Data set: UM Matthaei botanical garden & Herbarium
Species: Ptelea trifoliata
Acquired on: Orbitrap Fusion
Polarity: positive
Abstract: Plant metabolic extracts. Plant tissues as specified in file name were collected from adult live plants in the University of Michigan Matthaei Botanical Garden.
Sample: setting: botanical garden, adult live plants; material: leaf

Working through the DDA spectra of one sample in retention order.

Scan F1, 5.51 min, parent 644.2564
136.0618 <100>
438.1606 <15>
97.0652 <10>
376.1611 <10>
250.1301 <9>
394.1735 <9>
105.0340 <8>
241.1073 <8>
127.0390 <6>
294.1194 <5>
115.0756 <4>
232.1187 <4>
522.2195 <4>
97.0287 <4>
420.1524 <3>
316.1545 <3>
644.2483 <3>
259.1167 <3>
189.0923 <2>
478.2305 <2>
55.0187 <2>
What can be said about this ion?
No annotation.

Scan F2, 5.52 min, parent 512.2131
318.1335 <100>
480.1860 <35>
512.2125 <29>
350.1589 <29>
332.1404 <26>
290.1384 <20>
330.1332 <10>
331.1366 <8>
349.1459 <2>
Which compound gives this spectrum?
Likely formula C24H33NO11 ([M+H]+, ion C24H34NO11+). Confidence 0.91.

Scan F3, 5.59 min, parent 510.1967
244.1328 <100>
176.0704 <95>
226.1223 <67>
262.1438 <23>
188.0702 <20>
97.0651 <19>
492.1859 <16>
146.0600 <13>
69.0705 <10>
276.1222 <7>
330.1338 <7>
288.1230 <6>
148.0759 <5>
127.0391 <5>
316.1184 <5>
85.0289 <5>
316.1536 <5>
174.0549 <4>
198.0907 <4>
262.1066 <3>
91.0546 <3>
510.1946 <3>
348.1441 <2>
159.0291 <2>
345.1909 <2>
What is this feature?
Best ion formula, uncertain: C24H32NO11+. Confidence 0.89.

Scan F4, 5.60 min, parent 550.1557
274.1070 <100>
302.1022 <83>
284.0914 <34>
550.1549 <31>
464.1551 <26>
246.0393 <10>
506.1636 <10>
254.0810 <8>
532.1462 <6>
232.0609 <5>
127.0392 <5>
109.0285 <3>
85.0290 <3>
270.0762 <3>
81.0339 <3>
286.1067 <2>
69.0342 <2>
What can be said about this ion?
Best ion formula, uncertain: C25H28NO13+. Confidence 0.65.

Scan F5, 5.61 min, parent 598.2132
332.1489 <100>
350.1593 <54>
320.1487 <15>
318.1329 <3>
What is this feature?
Ion formula C27H36NO14+; adduct and structure open. Confidence 0.96.

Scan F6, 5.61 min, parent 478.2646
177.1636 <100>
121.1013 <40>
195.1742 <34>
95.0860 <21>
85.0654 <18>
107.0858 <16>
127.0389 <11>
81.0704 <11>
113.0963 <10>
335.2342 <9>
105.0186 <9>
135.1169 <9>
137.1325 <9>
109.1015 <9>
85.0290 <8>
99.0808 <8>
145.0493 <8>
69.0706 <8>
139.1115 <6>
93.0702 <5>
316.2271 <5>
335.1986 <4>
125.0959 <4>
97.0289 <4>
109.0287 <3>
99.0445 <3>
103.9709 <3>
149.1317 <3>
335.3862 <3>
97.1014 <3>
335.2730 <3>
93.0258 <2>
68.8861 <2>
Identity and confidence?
Likely formula C22H36O10 ([M+NH4]+, ion C22H40NO10+). Confidence 0.95.

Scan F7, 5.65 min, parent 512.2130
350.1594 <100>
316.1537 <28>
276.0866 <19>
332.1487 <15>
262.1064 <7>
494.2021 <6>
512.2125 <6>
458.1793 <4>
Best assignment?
Best ion formula, uncertain: C24H34NO11+. Confidence 0.80.

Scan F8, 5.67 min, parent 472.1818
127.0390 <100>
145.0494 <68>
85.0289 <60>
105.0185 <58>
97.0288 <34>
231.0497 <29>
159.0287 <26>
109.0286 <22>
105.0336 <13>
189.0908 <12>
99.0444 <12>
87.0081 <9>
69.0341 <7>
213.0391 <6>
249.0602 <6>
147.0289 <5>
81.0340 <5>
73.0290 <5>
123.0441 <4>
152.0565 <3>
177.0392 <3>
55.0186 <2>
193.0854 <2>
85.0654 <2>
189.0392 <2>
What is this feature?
Likely formula C21H26O11 ([M+NH4]+, ion C21H30NO11+). Confidence 0.99.
